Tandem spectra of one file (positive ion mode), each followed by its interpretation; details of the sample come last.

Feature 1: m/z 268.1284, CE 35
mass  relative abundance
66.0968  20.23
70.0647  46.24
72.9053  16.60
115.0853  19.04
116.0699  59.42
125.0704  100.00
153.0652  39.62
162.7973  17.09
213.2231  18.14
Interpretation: Ion C12H18N3O4+, likely [M+H]+ of C12H17N3O4; structure open. RT = 231 s.
Fragment ions: 153.0652 = C7H9N2O2+; 125.0704 = C6H9N2O+; 116.0699 = C5H10NO2+; 115.0853 = C5H11N2O+; 70.0647 = C4H8N+

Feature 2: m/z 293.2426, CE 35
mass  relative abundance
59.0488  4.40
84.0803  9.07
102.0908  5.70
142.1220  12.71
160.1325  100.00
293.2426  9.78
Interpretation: Edetol, C14H32N2O4, [M+H]+, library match (level 2). SMILES CC(O)CN(CCN(CC(C)O)CC(C)O)CC(C)O. Class: Organic nitrogen compounds / Organonitrogen compounds. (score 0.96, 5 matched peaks). RT = 233 s.
Fragment ions: 293.2426 = C14H33N2O4+ precursor; 160.1325 = C8H18NO2+ from *CCN(CC(C)O)CC(C)O; 142.1220 = C8H16NO+; 102.0908 = C5H12NO+; 84.0803 = C5H10N+; 59.0488 = C3H7O+

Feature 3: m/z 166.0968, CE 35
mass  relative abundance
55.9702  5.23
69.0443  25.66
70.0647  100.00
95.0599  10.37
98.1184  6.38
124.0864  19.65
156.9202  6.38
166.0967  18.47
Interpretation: Composition C8H12N3O+; not identified further. RT = 232 s.
Fragment ions: 166.0967 = C8H12N3O+ precursor; 124.0864 = C6H10N3+ loss of C2H2O; 95.0599 = C5H7N2+ loss of C3H5NO; 70.0647 = C4H8N+ loss of C4H4N2O; 69.0443 = C3H5N2+ loss of C5H7NO

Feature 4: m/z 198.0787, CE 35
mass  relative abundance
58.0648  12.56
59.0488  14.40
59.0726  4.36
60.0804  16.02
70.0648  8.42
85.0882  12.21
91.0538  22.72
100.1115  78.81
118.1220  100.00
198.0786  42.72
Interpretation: Tentative composition C6H16NO4S+. RT = 231 s.
Fragment ions: 198.0786 = C6H16NO4S+ precursor; 118.1220 = C6H16NO+ loss of SO3; 100.1115 = C6H14N+ loss of H2O4S; 70.0648 = C4H8N+; 60.0804 = C3H10N+; 59.0488 = C3H7O+; 58.0648 = C3H8N+

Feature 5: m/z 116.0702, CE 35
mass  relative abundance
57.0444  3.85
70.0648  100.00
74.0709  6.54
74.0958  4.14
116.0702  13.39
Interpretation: Composition C5H10NO2+; not identified further. Class: Carboxylic acids and derivatives. May be an in-source fragment. RT = 231 s.
Fragment ions: 116.0702 = C5H10NO2+ precursor; 70.0648 = C4H8N+ loss of CH2O2

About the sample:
Organism or sample type: Homo sapiens
Acquired on: Obitrap ID-X Tribrid
Decomposition stage: Skeletonised
Material: tibial bone
Method: HILIC, positive ESI, metabolomics
Clinical group: deceased body donor
Time: 834 days post-mortem
Title: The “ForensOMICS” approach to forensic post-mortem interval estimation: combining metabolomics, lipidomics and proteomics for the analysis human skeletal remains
